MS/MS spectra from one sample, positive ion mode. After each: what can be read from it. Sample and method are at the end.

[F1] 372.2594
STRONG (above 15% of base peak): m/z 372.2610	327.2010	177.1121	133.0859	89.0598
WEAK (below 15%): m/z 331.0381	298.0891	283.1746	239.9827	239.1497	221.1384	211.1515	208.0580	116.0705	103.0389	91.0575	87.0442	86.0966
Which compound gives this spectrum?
Main product ions: 133.0859 C6H13O3+, 89.0598 C4H9O2+. Ion C16H38NO8+, likely [M+NH4]+ of C16H34O8; structure open. (p = 0.95). Retention 111 s.
Ranked candidates for C16H34O8 [M+NH4]+: CCOCCOCCOCCOCCOCCOCCOCCO (0.20) | other (0.80)

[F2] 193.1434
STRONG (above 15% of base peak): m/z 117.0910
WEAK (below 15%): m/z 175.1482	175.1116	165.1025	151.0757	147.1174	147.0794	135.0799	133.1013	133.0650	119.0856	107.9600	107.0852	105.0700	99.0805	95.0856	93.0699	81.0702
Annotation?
Ion C9H21O4+, likely [M+H]+ of C9H20O4; structure open. (p = 0.96). Retention 111 s.

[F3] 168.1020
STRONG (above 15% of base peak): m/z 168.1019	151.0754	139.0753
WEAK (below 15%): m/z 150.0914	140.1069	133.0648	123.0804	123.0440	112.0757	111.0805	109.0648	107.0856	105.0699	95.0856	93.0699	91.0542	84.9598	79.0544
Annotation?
Ion C9H14NO2+, likely [M+H]+ of C9H13NO2; structure open. (p = 0.79). Retention 112 s.

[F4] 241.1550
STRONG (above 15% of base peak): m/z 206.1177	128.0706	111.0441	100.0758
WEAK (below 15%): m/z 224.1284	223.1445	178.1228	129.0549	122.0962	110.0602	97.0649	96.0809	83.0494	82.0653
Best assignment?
Ion C12H21N2O3+, likely [M+H]+ of C12H20N2O3; structure open. (p = 0.73). Retention 112 s.

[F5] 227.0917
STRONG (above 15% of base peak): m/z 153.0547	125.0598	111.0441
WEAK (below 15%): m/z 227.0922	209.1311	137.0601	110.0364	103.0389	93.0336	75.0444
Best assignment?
Ion C11H15O5+, likely [M+H]+ of C11H14O5; structure open. (p = 0.99). Retention 113 s.
Ranked candidates for C11H14O5 [M+H]+: 2-(4-hydroxy-3-methoxyphenyl)-1,3-dioxan-5-ol, COc1cc(C2OCC(O)CO2)ccc1O (0.13) | other (0.87)

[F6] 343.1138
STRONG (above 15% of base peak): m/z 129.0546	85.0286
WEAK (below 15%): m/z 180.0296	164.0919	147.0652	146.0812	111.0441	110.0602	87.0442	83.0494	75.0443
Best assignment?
Ion C14H19N2O8+, likely [M+NH4]+ of C14H15NO8; structure open. (p = 0.93). Retention 113 s.
Ranked candidates for C14H15NO8 [M+NH4]+: CC1OC(Oc2cccc3c(=O)[nH]c(=O)oc23)C(O)C(O)C1O (0.27) | other (0.73)

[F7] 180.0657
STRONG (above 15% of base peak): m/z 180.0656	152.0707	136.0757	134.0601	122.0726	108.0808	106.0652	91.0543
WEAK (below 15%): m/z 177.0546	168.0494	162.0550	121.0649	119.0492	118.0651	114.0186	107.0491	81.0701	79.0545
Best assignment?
The ion is C9H10NO3+. (p = 0.99). Retention 114 s.

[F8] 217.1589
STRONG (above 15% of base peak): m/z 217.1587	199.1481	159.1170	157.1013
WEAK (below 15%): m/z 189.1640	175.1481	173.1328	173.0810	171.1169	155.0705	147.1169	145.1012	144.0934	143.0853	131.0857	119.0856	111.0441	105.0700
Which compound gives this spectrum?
Main product ions: 199.1481 C15H19+, 159.1170 C12H15+, 157.1013 C12H13+, 147.1169 C11H15+. The ion is C15H21O+. (p = 1.00). Retention 115 s.

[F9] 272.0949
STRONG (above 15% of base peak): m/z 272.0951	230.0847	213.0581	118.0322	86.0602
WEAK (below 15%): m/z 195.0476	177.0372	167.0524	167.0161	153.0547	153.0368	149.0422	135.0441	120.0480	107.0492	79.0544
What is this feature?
Ion C12H18NO4S+, likely [M+H]+ of C12H17NO4S; structure open. (p = 0.91). Retention 116 s.

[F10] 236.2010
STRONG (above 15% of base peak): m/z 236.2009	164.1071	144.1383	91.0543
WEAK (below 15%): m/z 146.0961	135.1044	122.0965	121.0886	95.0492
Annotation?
Assigned ions: 164.1071 C10H14NO+, 144.1383 C8H18NO+, 91.0543 C7H7+. The ion is C15H26NO+. Likely class: Benzene and substituted derivatives. (p = 0.99). Retention 117 s.
Ranked candidates for C15H26NO [M]+: C[N+](C)(CCCCCCO)Cc1ccccc1 (in silico) (0.21) | other (0.79)

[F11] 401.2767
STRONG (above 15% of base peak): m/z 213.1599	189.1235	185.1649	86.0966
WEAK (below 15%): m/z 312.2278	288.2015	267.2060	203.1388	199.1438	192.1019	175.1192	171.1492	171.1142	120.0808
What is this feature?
Fragment formulas: 213.1599 C11H21N2O2+, 185.1649 C10H21N2O+, 86.0966 C5H12N+. Ion C19H37N4O5+, likely [M+H]+ of C19H36N4O5; structure open. (p = 0.95). Retention 117 s.

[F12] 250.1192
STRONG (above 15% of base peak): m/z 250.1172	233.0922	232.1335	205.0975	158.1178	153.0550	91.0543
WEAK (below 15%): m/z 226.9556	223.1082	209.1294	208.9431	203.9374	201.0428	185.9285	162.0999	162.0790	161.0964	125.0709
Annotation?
Fragments: 233.0922 C12H13N2O3+, 205.0975 C11H13N2O2+, 91.0543 C7H7+. Level 4: C12H15N3O3 | [M+H]+. Retention 117 s.

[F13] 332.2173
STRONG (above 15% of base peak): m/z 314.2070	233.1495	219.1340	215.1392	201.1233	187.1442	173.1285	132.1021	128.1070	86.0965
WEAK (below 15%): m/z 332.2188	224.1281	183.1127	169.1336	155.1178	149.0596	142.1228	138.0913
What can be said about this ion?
Peaks explained: 233.1495 C10H21N2O4+, 201.1233 C9H17N2O3+, 187.1442 C9H19N2O2+, 173.1285 C8H17N2O2+, 128.1070 C7H14NO+, 86.0965 C5H12N+. Ion C15H30N3O5+, likely [M+H]+ of C15H29N3O5; structure open. (p = 0.99). Retention 118 s.
Ranked candidates for C15H29N3O5 [M+H]+: Val-Thr-Ile, CCC(C)C(NC(=O)C(NC(=O)C(N)C(C)C)C(C)O)C(=O)O (0.08) | Val-Thr-Leu, CC(C)CC(NC(=O)C(NC(=O)C(N)C(C)C)C(C)O)C(=O)O (0.06) | other (0.86)

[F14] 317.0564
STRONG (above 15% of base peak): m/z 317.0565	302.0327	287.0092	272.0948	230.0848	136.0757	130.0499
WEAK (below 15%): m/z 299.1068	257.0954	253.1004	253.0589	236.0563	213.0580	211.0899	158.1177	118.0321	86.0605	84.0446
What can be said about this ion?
Not annotated. Retention 118 s.

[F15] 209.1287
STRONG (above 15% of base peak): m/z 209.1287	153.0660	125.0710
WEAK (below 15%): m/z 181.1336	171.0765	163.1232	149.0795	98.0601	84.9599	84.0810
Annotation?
The ion is C11H17N2O2+. (p = 0.97). Retention 119 s.

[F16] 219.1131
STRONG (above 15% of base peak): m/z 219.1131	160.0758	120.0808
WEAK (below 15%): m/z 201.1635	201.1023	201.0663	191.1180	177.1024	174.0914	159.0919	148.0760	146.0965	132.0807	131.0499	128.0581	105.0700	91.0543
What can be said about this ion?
Ion C12H15N2O2+, likely [M+H]+ of C12H14N2O2; structure open. Likely class: Carboxylic acids and derivatives. (p = 0.89). Retention 119 s.
Ranked candidates for C12H14N2O2 [M+H]+: Cyclo(L-Phe-Ala), CC1NC(=O)C(Cc2ccccc2)NC1=O (0.31) | other (0.69)

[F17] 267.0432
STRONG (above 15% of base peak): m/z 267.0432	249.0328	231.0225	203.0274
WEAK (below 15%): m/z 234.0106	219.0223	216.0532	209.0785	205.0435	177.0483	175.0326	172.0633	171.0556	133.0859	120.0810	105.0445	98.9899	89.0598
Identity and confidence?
Ion C11H11N2O4S+, likely [M+H]+ of C11H10N2O4S; structure open. (p = 0.96). Retention 119 s.

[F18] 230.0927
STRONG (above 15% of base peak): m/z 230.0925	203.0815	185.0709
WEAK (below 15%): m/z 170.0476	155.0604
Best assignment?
Peaks explained: 203.0815 C11H11N2O2+, 185.0709 C11H9N2O+, 155.0604 C10H7N2+. Ion C12H12N3O2+, likely [M+H]+ of C12H11N3O2; structure open. (p = 1.00). Retention 121 s.
Ranked candidates for C12H11N3O2 [M+H]+: Caerulomycinamide, COc1cc(C(N)=O)nc(-c2ccccn2)c1 (0.48) | other (0.52)

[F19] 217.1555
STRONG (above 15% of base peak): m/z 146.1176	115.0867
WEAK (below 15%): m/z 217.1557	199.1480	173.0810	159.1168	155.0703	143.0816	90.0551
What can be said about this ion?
Ion C10H21N2O3+, likely [M+H]+ of C10H20N2O3; structure open. Likely class: Carboxylic acids and derivatives. (p = 0.99). Retention 121 s.
Ranked candidates for C10H20N2O3 [M+H]+: CCCCOC(=O)C(C)NC(=O)C(C)N (in silico) (0.14) | CC(C)COC(=O)C(C)NC(=O)C(C)N (0.10) | other (0.76)

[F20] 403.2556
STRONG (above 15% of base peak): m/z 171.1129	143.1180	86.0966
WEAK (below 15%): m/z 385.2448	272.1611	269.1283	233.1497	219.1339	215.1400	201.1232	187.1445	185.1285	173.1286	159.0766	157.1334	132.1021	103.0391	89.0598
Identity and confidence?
Ion C18H35N4O6+, likely [M+H]+ of C18H34N4O6; structure open. Likely class: Polypeptides. (p = 0.94). Retention 122 s.

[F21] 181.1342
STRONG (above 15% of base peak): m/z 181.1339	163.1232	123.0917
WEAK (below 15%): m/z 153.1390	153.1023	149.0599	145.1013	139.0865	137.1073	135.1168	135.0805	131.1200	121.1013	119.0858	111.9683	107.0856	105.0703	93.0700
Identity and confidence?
The ion is C10H17N2O+. (p = 0.99). Retention 124 s.
Ranked candidates for C10H16N2O [M+H]+: 2-(5-Isopropyl-pyrazin-2-yl)-propan-2-ol, CC(C)c1cnc(C(C)(C)O)cn1 (0.12) | other (0.88)

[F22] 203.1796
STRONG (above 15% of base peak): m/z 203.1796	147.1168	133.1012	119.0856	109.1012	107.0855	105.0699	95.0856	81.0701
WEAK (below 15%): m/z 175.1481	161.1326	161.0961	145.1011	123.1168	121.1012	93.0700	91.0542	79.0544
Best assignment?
The ion is C15H23+. (p = 1.00). Retention 126 s.

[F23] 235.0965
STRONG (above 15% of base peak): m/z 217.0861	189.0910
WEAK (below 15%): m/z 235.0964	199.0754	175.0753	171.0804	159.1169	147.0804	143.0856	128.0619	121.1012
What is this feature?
Ion C13H15O4+, likely [M+H]+ of C13H14O4; structure open. (p = 0.96). Retention 128 s.

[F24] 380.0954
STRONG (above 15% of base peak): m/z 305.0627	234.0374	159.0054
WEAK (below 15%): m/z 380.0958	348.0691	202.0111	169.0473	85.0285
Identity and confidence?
Ion C15H19NNaO9+, likely [M+Na]+ of C15H19NO9; structure open. Likely class: Organooxygen compounds. (p = 0.99). Retention 129 s.

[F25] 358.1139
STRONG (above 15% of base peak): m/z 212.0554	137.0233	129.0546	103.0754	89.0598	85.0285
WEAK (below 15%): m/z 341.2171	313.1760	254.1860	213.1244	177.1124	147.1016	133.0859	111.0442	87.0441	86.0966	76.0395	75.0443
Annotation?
Ion C15H20NO9+, likely [M+H]+ of C15H19NO9; structure open. (p = 0.99). Retention 129 s.

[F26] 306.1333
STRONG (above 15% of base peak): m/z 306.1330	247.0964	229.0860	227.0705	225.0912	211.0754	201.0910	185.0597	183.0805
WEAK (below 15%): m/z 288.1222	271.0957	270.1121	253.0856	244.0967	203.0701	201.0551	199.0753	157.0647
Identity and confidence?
Assigned ions: 247.0964 C14H15O4+, 229.0860 C14H13O3+, 211.0754 C14H11O2+, 185.0597 C12H9O2+. The ion is C16H20NO5+. (p = 0.99). Retention 129 s.

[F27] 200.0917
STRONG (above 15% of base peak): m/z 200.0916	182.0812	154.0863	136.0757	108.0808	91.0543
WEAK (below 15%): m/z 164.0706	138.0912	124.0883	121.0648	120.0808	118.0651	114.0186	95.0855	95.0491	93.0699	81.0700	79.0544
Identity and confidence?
Ion C9H14NO4+, likely [M+H]+ of C9H13NO4; structure open. (p = 0.93). Retention 132 s.

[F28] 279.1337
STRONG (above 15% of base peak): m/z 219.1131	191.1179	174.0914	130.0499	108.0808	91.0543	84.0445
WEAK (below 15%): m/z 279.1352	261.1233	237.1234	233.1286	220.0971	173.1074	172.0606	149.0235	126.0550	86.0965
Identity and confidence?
Main product ions: 174.0914 C11H12NO+, 91.0543 C7H7+. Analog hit: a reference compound | CC(=O)NC(CCC(=O)O)C(=O)NCCc1ccc(O)cc1 | [M+H]+ | delta -30.0106 | -CH2O. Likely C14H18N2O4, observed as [M+H]+. Retention 132 s.

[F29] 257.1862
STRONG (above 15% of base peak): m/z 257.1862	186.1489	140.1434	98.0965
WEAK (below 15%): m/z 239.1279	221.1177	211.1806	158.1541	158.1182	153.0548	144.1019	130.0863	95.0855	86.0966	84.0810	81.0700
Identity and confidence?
Ion C13H25N2O3+, likely [M+H]+ of C13H24N2O3; structure open. Likely class: Carboxylic acids and derivatives. (p = 0.88). Retention 133 s.

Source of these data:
Organism or sample type: Amycolatopsis
Instrument: Q-Exactive
Preparation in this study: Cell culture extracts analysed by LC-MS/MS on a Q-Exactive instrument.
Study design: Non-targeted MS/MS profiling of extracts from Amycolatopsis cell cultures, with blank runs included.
Method: Q-Exactive LC-MS/MS
Material: cell culture extract
Data set: Amycolatopsis Extracts
